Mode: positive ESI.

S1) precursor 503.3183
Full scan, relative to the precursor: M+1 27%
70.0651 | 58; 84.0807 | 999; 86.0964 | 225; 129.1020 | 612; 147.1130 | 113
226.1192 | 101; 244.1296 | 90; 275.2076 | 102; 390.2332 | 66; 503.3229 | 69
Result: Ion C22H43N6O7+, likely [M+H]+ of C22H42N6O7; structure open. Likely class: Polypeptides. Confidence 0.99. RT 14.7 min. Collision energy 50.
Chance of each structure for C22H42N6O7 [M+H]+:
CCC(C)C(N)C(=O)NC(CC(=O)O)C(=O)NC(CCCCN)C(=O)NC(CCCCN)C(=O)O (in silico) (0.09)
CC(C)CC(N)C(=O)NC(CC(=O)O)C(=O)NC(CCCCN)C(=O)NC(CCCCN)C(=O)O (in silico) (0.03)
none of these (0.88)
Peak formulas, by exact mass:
70.0651 C4H8N+
84.0807 C5H10N+
86.0964 C5H12N+
129.1020 C6H13N2O+
147.1130 C6H15N2O2+
226.1192 C10H16N3O3+
244.1296 C10H18N3O4+
275.2076 C12H27N4O3+
390.2332 C16H32N5O6+
503.3229 C22H43N6O7+ (precursor)

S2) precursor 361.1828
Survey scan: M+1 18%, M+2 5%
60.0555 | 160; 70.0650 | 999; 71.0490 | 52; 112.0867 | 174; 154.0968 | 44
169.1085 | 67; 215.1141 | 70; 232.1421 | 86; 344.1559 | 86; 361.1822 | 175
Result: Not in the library, but it fragments like Arg-gly-asp (N=C(N)NCCCC(N)C(=O)NCC(=O)NC(CC(=O)O)C(=O)O) offset by +14.0157 = +CH2. That gives C13H24N6O6 ([M+H]+). Likely change: one more CH2 (methylated form or homolog). The scaffold is a hypothesis. RT 15.0 min. Collision energy 50.
Peak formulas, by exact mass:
70.0650 C4H8N+
71.0490 C4H7O+
112.0867 C5H10N3+
154.0968 C7H12N3O+
169.1085 C7H13N4O+
215.1141 C8H15N4O3+
344.1559 C13H22N5O6+ (NH3 lost)
361.1822 C13H25N6O6+ (precursor)

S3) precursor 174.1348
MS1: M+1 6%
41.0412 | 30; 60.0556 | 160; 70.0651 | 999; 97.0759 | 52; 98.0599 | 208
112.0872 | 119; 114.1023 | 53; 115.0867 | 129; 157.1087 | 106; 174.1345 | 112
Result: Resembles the [M+H]+ spectrum of Arginine (N=C(N)NCCCC(N)C(=O)O, m/z 175.1190); the precursor differs by +HN -O. That gives C6H15N5O ([M+H]+). Treat the relationship as a lead only. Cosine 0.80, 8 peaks. RT 15.1 min. Collision energy 50.
Peak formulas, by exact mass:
70.0651 C4H8N+
97.0759 C5H9N2+ (CH7N3O lost)
112.0872 C5H10N3+ (CH6N2O lost)
114.1023 C5H12N3+ (CH4N2O lost)
115.0867 C5H11N2O+ (CH5N3 lost)
157.1087 C6H13N4O+ (NH3 lost)
174.1345 C6H16N5O+ (precursor)

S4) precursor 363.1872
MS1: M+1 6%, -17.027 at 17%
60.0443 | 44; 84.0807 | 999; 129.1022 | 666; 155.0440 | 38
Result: Ion C14H27N4O7+, likely [M+H]+ of C14H26N4O7; structure open. Confidence 0.96. RT 15.1 min. Collision energy 50.
Peak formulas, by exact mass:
60.0443 C2H6NO+
84.0807 C5H10N+
129.1022 C6H13N2O+

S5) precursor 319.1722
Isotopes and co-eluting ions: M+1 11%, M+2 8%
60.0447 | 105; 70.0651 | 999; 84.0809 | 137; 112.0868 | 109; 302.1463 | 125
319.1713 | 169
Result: Ion C11H23N6O5+, likely [M+H]+ of C11H22N6O5; structure open. Likely class: Polypeptides. Confidence 0.98. RT 15.2 min. Collision energy 50.
Chance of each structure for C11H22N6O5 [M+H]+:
Arg-Ser-Gly, NC(N)=NCCCC(N)C(=O)NC(CO)C(=O)NCC(=O)O (0.41)
Ser-Arg-Gly, NC(N)=NCCCC(NC(=O)C(N)CO)C(=O)NCC(=O)O (0.07)
none of these (0.52)
Peak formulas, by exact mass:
60.0447 C2H6NO+
70.0651 C4H8N+
84.0809 C5H10N+
112.0868 C5H10N3+
302.1463 C11H20N5O5+ (NH3 lost)
319.1713 C11H23N6O5+ (precursor)

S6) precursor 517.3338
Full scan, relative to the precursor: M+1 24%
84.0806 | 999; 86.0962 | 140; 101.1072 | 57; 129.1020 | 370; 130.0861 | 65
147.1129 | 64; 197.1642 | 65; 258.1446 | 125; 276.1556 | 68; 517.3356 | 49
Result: Ion C23H45N6O7+, likely [M+H]+ of C23H44N6O7; structure open. Likely class: Polypeptides. Confidence 0.99. RT 15.4 min. Collision energy 50.
Peak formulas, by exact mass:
84.0806 C5H10N+
86.0962 C5H12N+
101.1072 C5H13N2+
129.1020 C6H13N2O+
130.0861 C6H12NO2+
147.1129 C6H15N2O2+
197.1642 C11H21N2O+
258.1446 C11H20N3O4+
276.1556 C11H22N3O5+
517.3356 C23H45N6O7+ (precursor)

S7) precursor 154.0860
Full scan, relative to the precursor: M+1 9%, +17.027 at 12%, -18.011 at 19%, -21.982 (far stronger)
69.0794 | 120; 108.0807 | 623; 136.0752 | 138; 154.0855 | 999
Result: Composition C8H12NO2+; not identified further. Confidence 0.99. RT 15.5 min. Collision energy 50.
Peak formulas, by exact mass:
108.0807 C7H10N+ (CH2O2 lost)
136.0752 C8H10NO+ (H2O lost)
154.0855 C8H12NO2+ (precursor)

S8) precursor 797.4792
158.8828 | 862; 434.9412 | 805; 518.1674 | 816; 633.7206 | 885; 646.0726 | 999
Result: No annotation. RT 15.8 min. Collision energy 50.

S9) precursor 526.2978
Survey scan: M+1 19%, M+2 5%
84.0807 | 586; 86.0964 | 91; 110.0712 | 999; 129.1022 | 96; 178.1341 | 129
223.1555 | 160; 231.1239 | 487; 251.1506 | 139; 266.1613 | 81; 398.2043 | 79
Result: Ion C23H40N7O7+, likely [M+H]+ of C23H39N7O7; structure open. Confidence 0.99. RT 16.0 min. Collision energy 50.
Chance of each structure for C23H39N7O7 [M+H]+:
CCC(C)C(NC(=O)C(Cc1cnc[nH]1)NC(=O)C(N)CCCCN)C(=O)NC(CCC(=O)O)C(=O)O (in silico) (0.09)
CC(C)CC(NC(=O)C(Cc1cnc[nH]1)NC(=O)C(N)CCCCN)C(=O)NC(CCC(=O)O)C(=O)O (in silico) (0.08)
none of these (0.83)
Peak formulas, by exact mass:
84.0807 C5H10N+
86.0964 C5H12N+
110.0712 C5H8N3+
129.1022 C6H13N2O+
178.1341 C10H16N3+
223.1555 C11H19N4O+
231.1239 C12H15N4O+
251.1506 C12H19N4O2+
266.1613 C12H20N5O2+

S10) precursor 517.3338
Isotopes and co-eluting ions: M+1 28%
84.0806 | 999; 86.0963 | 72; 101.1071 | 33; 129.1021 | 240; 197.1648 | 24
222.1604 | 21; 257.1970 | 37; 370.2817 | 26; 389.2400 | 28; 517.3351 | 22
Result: Composition C23H45N6O7+; not identified further. Likely class: Polypeptides. Confidence 1.00. RT 16.1 min. Collision energy 50.
Peak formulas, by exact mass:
84.0806 C5H10N+
86.0963 C5H12N+
129.1021 C6H13N2O+
517.3351 C23H45N6O7+ (precursor)

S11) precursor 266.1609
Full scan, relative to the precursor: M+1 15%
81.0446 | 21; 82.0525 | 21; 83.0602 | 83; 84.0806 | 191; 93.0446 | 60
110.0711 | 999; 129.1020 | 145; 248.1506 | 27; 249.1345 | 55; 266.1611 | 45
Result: Composition C12H20N5O2+; not identified further. Likely class: Carboxylic acids and derivatives. Confidence 0.95. RT 16.6 min. Collision energy 50.
Peak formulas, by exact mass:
83.0602 C4H7N2+
84.0806 C5H10N+
93.0446 C5H5N2+
110.0711 C5H8N3+
129.1020 C6H13N2O+
249.1345 C12H17N4O2+ (NH3 lost)
266.1611 C12H20N5O2+ (precursor)

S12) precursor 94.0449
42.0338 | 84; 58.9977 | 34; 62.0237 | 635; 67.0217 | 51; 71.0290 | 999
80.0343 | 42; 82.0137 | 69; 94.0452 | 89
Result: No annotation. RT 16.7 min. Collision energy 50.

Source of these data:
Sample origin: Escherichia coli
Acquired on: Thermo Orbitrap Exploris 240
Strain: clinical isolate
Treatment: untreated growth control
Time: 0 h
Material: culture supernatant
Study: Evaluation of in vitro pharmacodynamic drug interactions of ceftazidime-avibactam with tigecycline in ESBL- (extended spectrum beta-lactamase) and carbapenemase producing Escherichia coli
